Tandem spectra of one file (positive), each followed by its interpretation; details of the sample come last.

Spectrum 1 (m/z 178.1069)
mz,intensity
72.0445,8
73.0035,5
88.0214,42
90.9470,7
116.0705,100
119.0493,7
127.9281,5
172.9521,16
The ion is C7H16NO4+. Another ion of the same compound would help confirm this. Estimated probability 0.91. Retention 8.7 min.
Fragment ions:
  72.0445 C3H6NO+ loss of C4H10O3
  116.0705 C5H10NO2+ loss of C2H6O2

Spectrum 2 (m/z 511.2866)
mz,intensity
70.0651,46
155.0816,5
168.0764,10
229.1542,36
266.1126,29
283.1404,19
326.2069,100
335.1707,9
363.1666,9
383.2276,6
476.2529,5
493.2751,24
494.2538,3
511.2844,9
Likely formula C23H38N6O7 ([M+H]+, ion C23H39N6O7+). Class: Polypeptides. Estimated probability 0.97. Retention 8.9 min.
Fragment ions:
  70.0651 C4H8N+
  155.0816 C7H11N2O2+
  168.0764 C7H10N3O2+
  229.1542 C11H21N2O3+
  266.1126 C12H16N3O4+
  283.1404 C12H19N4O4+
  326.2069 C16H28N3O4+ loss of C7H11N3O3
  335.1707 C16H23N4O4+ loss of C7H16N2O3
  363.1666 C17H23N4O5+ loss of C6H16N2O2
  383.2276 C18H31N4O5+ loss of C5H8N2O2
  493.2751 C23H37N6O6+ loss of H2O
  511.2844 precursor

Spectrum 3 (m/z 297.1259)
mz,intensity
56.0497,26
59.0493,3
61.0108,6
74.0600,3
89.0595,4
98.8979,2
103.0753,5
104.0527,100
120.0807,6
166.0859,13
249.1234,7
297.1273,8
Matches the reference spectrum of H-Met-Phe-OH. Formula C14H20N2O3S, ion [M+H]+, structure OC(=O)C(Cc1ccccc1)NC(=O)C(N)CCSC. (Organic acids and derivatives / Carboxylic acids and derivatives). Retention 9.3 min.
Fragment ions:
  56.0497 C3H6N+
  59.0493 C3H7O+
  61.0108 C2H5S+
  74.0600 C3H8NO+
  104.0527 C4H10NS+ loss of C10H11NO3
  120.0807 C8H10N+ phenylalanine immonium
  166.0859 C9H12NO2+ loss of C5H9NOS
  249.1234 C13H17N2O3+ loss of CH4S
  297.1273 precursor

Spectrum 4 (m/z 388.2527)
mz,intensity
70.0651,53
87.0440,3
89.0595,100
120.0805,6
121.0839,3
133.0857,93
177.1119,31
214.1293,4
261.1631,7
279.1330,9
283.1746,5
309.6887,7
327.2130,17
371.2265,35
The ion is C16H38NO9+. Class: Organooxygen compounds. Estimated probability 0.99. Retention 9.0 min.
Fragment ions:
  89.0595 C4H9O2+
  133.0857 C6H13O3+
  177.1119 C8H17O4+
  283.1746 C12H27O7+ loss of C4H11NO2
  371.2265 C16H35O9+ loss of NH3

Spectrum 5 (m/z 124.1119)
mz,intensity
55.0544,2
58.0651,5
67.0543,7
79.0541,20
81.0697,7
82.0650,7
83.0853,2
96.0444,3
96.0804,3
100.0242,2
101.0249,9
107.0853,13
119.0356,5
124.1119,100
The ion is C8H14N+. Estimated probability 0.99. Retention 9.7 min.
Fragment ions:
  55.0544 C4H7+ loss of C4H7N
  58.0651 C3H8N+ loss of C5H6
  67.0543 C5H7+ loss of C3H7N
  79.0541 C6H7+ loss of C2H7N
  81.0697 C6H9+ loss of C2H5N
  82.0650 C5H8N+ loss of C3H6
  83.0853 C6H11+ loss of C2H3N
  96.0804 C6H10N+ loss of C2H4
  107.0853 C8H11+ loss of NH3
  124.1119 precursor

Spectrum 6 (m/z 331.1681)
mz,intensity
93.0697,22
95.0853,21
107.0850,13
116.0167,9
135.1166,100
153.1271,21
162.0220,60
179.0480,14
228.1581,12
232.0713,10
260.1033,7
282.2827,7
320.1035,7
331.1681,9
The ion is C15H27N2O4S+. Class: Carboxylic acids and derivatives. Estimated probability 0.95. Retention 8.9 min.
Fragment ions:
  93.0697 C7H9+
  95.0853 C7H11+
  107.0850 C8H11+
  116.0167 C4H6NOS+
  135.1166 C10H15+ loss of C5H12N2O4S
  153.1271 C10H17O+ loss of C5H10N2O3S
  162.0220 C5H8NO3S+ loss of C10H19NO
  228.1581 C12H22NO3+ loss of C3H5NOS
  331.1681 precursor

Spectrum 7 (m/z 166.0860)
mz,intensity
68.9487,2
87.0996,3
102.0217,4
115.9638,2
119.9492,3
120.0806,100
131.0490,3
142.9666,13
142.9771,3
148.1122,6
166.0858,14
Likely formula C9H11NO2 ([M+H]+, ion C9H12NO2+). Estimated probability 0.96. Retention 9.7 min.
Candidates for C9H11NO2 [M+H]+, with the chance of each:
  Phenylalanine, NC(Cc1ccccc1)C(=O)O 41%
  something else 59%
Fragment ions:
  120.0806 C8H10N+ loss of CH2O2
  166.0858 precursor

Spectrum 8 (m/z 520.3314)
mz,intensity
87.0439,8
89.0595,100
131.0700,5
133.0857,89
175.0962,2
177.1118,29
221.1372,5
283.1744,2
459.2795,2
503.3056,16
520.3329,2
Putatively undecaethylene glycol (C22H46O12, [M+NH4]+): OCCOCCOCCOCCOCCOCCOCCOCCOCCOCCOCCO Regioisomers cannot be ruled out by MS2. Belongs to Organic oxygen compounds > Organooxygen compounds. Retention 9.7 min.
Fragment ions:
  87.0439 C4H7O2+
  89.0595 C4H9O2+
  131.0700 C6H11O3+
  133.0857 C6H13O3+
  175.0962 C8H15O4+
  177.1118 C8H17O4+
  221.1372 C10H21O5+
  503.3056 C22H47O12+ loss of NH3
  520.3329 precursor

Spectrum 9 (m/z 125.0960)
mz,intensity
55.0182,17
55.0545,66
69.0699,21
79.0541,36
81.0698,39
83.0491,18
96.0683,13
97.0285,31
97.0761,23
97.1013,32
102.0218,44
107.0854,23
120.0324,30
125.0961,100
The ion is C8H13O+. Estimated probability 1.00. Retention 8.9 min.
Fragment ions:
  55.0182 C3H3O+ loss of C5H10
  55.0545 C4H7+ loss of C4H6O
  69.0699 C5H9+ loss of C3H4O
  79.0541 C6H7+ loss of C2H6O
  81.0698 C6H9+ loss of C2H4O
  83.0491 C5H7O+ loss of C3H6
  97.1013 C7H13+ loss of CO
  107.0854 C8H11+ loss of H2O
  125.0961 precursor

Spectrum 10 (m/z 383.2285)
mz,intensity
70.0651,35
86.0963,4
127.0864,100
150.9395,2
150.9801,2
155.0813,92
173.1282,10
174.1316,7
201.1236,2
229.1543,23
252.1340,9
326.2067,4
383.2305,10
Likely formula C18H30N4O5 ([M+H]+, ion C18H31N4O5+). Estimated probability 0.98. Retention 8.8 min.
Candidates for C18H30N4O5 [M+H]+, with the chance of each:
  CC(C)CC(NC(=O)C1CCCN1C(=O)C1CCCN1C(=O)CN)C(=O)O (in silico) 10%
  CCC(C)C(NC(=O)C1CCCN1C(=O)C1CCCN1C(=O)CN)C(=O)O (in silico) 6%
  something else 84%
Fragment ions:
  70.0651 C4H8N+
  127.0864 C6H11N2O+
  155.0813 C7H11N2O2+
  173.1282 C8H17N2O2+
  229.1543 C11H21N2O3+ loss of C7H10N2O2
  252.1340 C12H18N3O3+ loss of C6H13NO2
  326.2067 C16H28N3O4+ loss of C2H3NO
  383.2305 precursor

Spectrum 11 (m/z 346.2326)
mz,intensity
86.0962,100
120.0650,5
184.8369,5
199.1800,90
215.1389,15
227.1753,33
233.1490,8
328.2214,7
Likely formula C16H31N3O5 ([M+H]+, ion C16H32N3O5+). Class: Polypeptides. Estimated probability 1.00. Retention 8.6 min.
Fragment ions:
  86.0962 C5H12N+
  120.0650 C4H10NO3+
  199.1800 C11H23N2O+ loss of C5H9NO4
  215.1389 C10H19N2O3+ loss of C6H13NO2
  227.1753 C12H23N2O2+ loss of C4H9NO3
  233.1490 C10H21N2O4+ loss of C6H11NO
  328.2214 C16H30N3O4+ loss of H2O

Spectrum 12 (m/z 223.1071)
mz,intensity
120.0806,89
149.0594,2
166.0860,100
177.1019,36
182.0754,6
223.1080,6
Level 2: Glycyl-L-phenylalanine | C11H14N2O3 | [M+H]+ | NCC(=O)NC(Cc1ccccc1)C(=O)O. Retention 8.2 min.
Fragment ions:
  120.0806 C8H10N+ phenylalanine immonium
  149.0594 C9H9O2+ loss of C2H6N2O
  166.0860 C9H12NO2+ loss of C2H3NO
  177.1019 C10H13N2O+ loss of CH2O2
  223.1080 precursor

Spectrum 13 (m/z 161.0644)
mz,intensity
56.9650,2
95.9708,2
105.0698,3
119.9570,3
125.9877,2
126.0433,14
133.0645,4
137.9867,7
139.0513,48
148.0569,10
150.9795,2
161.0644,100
Unknown. Retention 8.5 min.

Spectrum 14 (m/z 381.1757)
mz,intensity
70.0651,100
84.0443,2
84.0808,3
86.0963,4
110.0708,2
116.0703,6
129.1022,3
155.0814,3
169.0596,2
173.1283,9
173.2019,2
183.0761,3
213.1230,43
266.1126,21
Likely formula C17H24N4O6 ([M+H]+, ion C17H25N4O6+). Estimated probability 0.97. Retention 8.1 min.
Candidates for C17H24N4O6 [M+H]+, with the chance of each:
  O=C1CCC(C(=O)NCC(=O)N2CCCC2C(=O)N2CCCC2C(=O)O)N1 (in silico) 20%
  something else 80%
Fragment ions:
  70.0651 C4H8N+
  86.0963 C5H12N+
  116.0703 C5H10NO2+
  173.1283 C8H17N2O2+
  213.1230 C10H17N2O3+ loss of C7H8N2O3
  266.1126 C12H16N3O4+ loss of C5H9NO2

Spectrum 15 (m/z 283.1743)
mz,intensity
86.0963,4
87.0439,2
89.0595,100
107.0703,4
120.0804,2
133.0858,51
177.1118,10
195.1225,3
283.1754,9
[M+H]+ of Hexaethylene glycol (C12H26O7); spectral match. OCCOCCOCCOCCOCCOCCO Isomers are not excluded. Retention 8.4 min.
Fragment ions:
  87.0439 C4H7O2+ loss of C8H20O5
  89.0595 C4H9O2+ loss of C8H18O5
  133.0858 C6H13O3+ loss of C6H14O4
  177.1118 C8H17O4+ loss of C4H10O3
  195.1225 C8H19O5+ loss of C4H8O2
  283.1754 precursor

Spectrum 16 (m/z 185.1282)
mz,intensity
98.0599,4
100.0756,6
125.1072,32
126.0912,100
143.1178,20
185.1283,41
The ion is C9H17N2O2+. Class: Pyrrolidines. Estimated probability 1.00. Retention 7.9 min.
Fragment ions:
  100.0756 C5H10NO+ loss of C4H7NO
  125.1072 C7H13N2+ loss of C2H4O2
  126.0912 C7H12NO+ loss of C2H5NO
  143.1178 C7H15N2O+ loss of C2H2O
  185.1283 precursor

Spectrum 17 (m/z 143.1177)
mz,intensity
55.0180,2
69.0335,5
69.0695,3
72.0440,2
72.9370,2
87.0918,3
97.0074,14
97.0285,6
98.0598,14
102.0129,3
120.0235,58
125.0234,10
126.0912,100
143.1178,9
The ion is C7H15N2O+. Estimated probability 1.00. Retention 8.0 min.
Candidates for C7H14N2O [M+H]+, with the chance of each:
  N-(3-aminopropyl)-2-methylprop-2-enamide, C=C(C)C(=O)NCCCN 8%
  N-(3-aminopropyl)cyclopropanecarboxamide, NCCCNC(=O)C1CC1 6%
  something else 86%
Fragment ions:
  69.0335 C4H5O+ loss of C3H10N2
  98.0598 C5H8NO+ loss of C2H7N
  126.0912 C7H12NO+ loss of NH3
  143.1178 precursor

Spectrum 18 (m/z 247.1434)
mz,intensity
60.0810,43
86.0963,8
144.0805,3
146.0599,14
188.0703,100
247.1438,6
The ion is C14H19N2O2+. Class: Carboxylic acids and derivatives. Estimated probability 1.00. Retention 8.7 min.
Fragment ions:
  60.0810 C3H10N+ loss of C11H9NO2
  86.0963 C5H12N+ loss of C9H7NO2
  146.0599 C9H8NO+ loss of C5H11NO
  188.0703 C11H10NO2+ loss of C3H9N
  247.1438 precursor

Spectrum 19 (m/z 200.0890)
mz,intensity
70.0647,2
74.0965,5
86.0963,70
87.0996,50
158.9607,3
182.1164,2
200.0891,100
The ion is C7H15NNaO4+. Another ion of the same compound would help confirm this. Estimated probability 0.91. Retention 8.6 min.
Fragment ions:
  74.0965 C4H12N+ loss of C3H3NaO4
  86.0963 C5H12N+ loss of C2H3NaO4
  200.0891 precursor

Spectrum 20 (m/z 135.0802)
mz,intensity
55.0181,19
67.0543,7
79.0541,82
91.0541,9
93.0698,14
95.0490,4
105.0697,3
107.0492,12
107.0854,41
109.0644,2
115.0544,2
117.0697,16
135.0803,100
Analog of 4-Phenyl-3-buten-2-one (CC(=O)C=Cc1ccccc1); mass difference -12.0000, -C. That gives C9H10O ([M+H]+). The formula is firmer than the structure. Retention 9.7 min.
Fragment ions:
  55.0181 C3H3O+ loss of C6H8
  67.0543 C5H7+ loss of C4H4O
  79.0541 C6H7+ loss of C3H4O
  91.0541 C7H7+ loss of C2H4O
  93.0698 C7H9+ loss of C2H2O
  95.0490 C6H7O+ loss of C3H4
  105.0697 C8H9+ loss of CH2O
  107.0492 C7H7O+ loss of C2H4
  107.0854 C8H11+ loss of CO
  109.0644 C7H9O+ loss of C2H2
  117.0697 C9H9+ loss of H2O
  135.0803 precursor

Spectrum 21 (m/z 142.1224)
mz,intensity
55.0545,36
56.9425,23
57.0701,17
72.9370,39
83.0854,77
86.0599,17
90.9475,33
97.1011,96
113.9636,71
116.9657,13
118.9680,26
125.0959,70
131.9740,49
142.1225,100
The ion is C8H16NO+. Estimated probability 0.99. Retention 8.9 min.
Fragment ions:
  55.0545 C4H7+ loss of C4H9NO
  57.0701 C4H9+ loss of C4H7NO
  83.0854 C6H11+ loss of C2H5NO
  86.0599 C4H8NO+ loss of C4H8
  97.1011 C7H13+ loss of CH3NO
  125.0959 C8H13O+ loss of NH3
  142.1225 precursor

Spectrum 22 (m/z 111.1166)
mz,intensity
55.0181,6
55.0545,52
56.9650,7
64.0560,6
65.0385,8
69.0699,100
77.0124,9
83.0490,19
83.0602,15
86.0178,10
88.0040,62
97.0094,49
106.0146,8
The ion is C8H15+. Estimated probability 0.99. Retention 9.7 min.
Fragment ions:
  55.0545 C4H7+ loss of C4H8
  69.0699 C5H9+ loss of C3H6

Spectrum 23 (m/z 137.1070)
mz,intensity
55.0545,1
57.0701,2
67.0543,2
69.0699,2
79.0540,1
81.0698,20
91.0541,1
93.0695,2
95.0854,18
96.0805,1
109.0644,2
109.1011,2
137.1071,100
The ion is C8H13N2+. Estimated probability 0.99. Retention 9.1 min.
Fragment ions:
  55.0545 C4H7+ loss of C4H6N2
  57.0701 C4H9+ loss of C4H4N2
  67.0543 C5H7+ loss of C3H6N2
  69.0699 C5H9+ loss of C3H4N2
  79.0540 C6H7+ loss of C2H6N2
  81.0698 C6H9+ loss of C2H4N2
  91.0541 C7H7+ loss of CH6N2
  93.0695 C7H9+ loss of CH4N2
  95.0854 C7H11+ loss of CH2N2
  96.0805 C6H10N+ loss of C2H3N
  137.1071 precursor

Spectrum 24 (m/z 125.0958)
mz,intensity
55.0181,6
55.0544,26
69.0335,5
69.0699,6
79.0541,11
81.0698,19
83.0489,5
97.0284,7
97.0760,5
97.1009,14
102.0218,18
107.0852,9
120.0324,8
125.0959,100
The ion is C8H13O+. Estimated probability 1.00. Retention 9.7 min.
Fragment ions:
  55.0181 C3H3O+ loss of C5H10
  55.0544 C4H7+ loss of C4H6O
  69.0335 C4H5O+ loss of C4H8
  69.0699 C5H9+ loss of C3H4O
  79.0541 C6H7+ loss of C2H6O
  81.0698 C6H9+ loss of C2H4O
  83.0489 C5H7O+ loss of C3H6
  97.1009 C7H13+ loss of CO
  107.0852 C8H11+ loss of H2O
  125.0959 precursor

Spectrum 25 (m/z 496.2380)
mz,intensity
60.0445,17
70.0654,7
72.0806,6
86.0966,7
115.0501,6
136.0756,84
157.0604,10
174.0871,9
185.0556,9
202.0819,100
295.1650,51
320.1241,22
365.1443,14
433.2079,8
Likely formula C22H33N5O8 ([M+H]+, ion C22H34N5O8+). Class: Polypeptides. Estimated probability 0.97. Retention 9.0 min.
Candidates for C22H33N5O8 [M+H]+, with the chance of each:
  CC(C)CC(NC(=O)C(Cc1ccc(O)cc1)NC(=O)C(CC(N)=O)NC(=O)C(N)CO)C(=O)O (in silico) 9%
  CCC(C)C(NC(=O)C(Cc1ccc(O)cc1)NC(=O)C(CC(N)=O)NC(=O)C(N)CO)C(=O)O (in silico) 6%
  something else 85%
Fragment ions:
  60.0445 C2H6NO+
  70.0654 C4H8N+
  72.0806 C4H10N+
  86.0966 C5H12N+
  115.0501 C4H7N2O2+
  136.0756 C8H10NO+
  157.0604 C6H9N2O3+
  174.0871 C6H12N3O3+
  185.0556 C7H9N2O4+
  202.0819 C7H12N3O4+
  295.1650 C15H23N2O4+
  320.1241 C15H18N3O5+ loss of C7H16N2O3
  365.1443 C16H21N4O6+ loss of C6H13NO2
  433.2079 C21H29N4O6+ loss of CH5NO2

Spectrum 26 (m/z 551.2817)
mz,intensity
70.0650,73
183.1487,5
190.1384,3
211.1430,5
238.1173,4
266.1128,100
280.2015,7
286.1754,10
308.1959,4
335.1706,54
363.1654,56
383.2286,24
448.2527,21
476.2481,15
Likely formula C25H38N6O8 ([M+H]+, ion C25H39N6O8+). Estimated probability 0.98. Retention 9.4 min.
Fragment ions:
  70.0650 C4H8N+
  183.1487 C10H19N2O+
  211.1430 C11H19N2O2+
  266.1128 C12H16N3O4+
  280.2015 C15H26N3O2+
  286.1754 C13H24N3O4+
  308.1959 C16H26N3O3+
  363.1654 C17H23N4O5+ loss of C8H16N2O3
  383.2286 C18H31N4O5+ loss of C7H8N2O3
  448.2527 C19H36N4O8+•
  476.2481 C23H34N5O6+ loss of C2H5NO2

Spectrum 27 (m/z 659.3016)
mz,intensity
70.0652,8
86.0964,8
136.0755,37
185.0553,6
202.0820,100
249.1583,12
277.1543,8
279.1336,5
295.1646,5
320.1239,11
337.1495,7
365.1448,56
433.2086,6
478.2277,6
Likely formula C31H42N6O10 ([M+H]+, ion C31H43N6O10+). Estimated probability 0.91. Retention 9.4 min.
Candidates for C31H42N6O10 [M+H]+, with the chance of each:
  CC(C)CC(NC(=O)C(Cc1ccc(O)cc1)NC(=O)C(CC(N)=O)NC(=O)C(N)CO)C(=O)NC(Cc1ccc(O)cc1)C(=O)O (in silico) 11%
  something else 89%
Fragment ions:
  70.0652 C4H8N+
  86.0964 C5H12N+
  136.0755 C8H10NO+
  185.0553 C7H9N2O4+
  202.0820 C7H12N3O4+
  249.1583 C12H19N5O+•
  277.1543 C15H21N2O3+
  279.1336 C14H19N2O4+
  295.1646 C15H23N2O4+
  320.1239 C15H18N3O5+
  433.2086 C21H29N4O6+
  478.2277 C22H32N5O7+ loss of C9H11NO3

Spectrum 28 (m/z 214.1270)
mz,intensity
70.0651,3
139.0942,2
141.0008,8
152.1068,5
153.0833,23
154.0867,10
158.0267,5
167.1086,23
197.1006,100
Unknown. Retention 8.2 min.

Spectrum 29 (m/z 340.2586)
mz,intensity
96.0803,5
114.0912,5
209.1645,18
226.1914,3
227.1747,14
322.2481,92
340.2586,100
The ion is C18H34N3O3+. Class: Lactams. Estimated probability 1.00. Retention 9.2 min.
Fragment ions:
  96.0803 C6H10N+
  114.0912 C6H12NO+
  209.1645 C12H21N2O+ loss of C6H13NO2
  227.1747 C12H23N2O2+ loss of C6H11NO
  322.2481 C18H32N3O2+ loss of H2O
  340.2586 precursor

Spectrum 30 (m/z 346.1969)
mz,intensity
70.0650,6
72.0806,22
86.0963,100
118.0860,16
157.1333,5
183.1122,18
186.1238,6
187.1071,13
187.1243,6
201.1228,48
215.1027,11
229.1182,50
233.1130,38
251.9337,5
Likely formula C15H27N3O6 ([M+H]+, ion C15H28N3O6+). Class: Polypeptides. Estimated probability 0.99. Retention 8.8 min.
Candidates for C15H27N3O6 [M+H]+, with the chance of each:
  Ile-Asp-Val, CCC(C)C(N)C(=O)NC(CC(=O)O)C(=O)NC(C(=O)O)C(C)C 48%
  Leu-Asp-Val, CC(C)CC(N)C(=O)NC(CC(=O)O)C(=O)NC(C(=O)O)C(C)C 17%
  something else 35%
Fragment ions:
  70.0650 C4H8N+
  72.0806 C4H10N+
  86.0963 C5H12N+
  118.0860 C5H12NO2+
  157.1333 C8H17N2O+ loss of C7H11NO5
  183.1122 C9H15N2O2+ loss of C6H13NO4
  186.1238 C8H16N3O2+ loss of C7H12O4
  187.1071 C8H15N2O3+ loss of C7H13NO3
  201.1228 C9H17N2O3+ loss of C6H11NO3
  215.1027 C9H15N2O4+ loss of C6H13NO2
  229.1182 C10H17N2O4+ loss of C5H11NO2
  233.1130 C9H17N2O5+ loss of C6H11NO

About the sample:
Source: Homo sapiens
Material: saliva
Method: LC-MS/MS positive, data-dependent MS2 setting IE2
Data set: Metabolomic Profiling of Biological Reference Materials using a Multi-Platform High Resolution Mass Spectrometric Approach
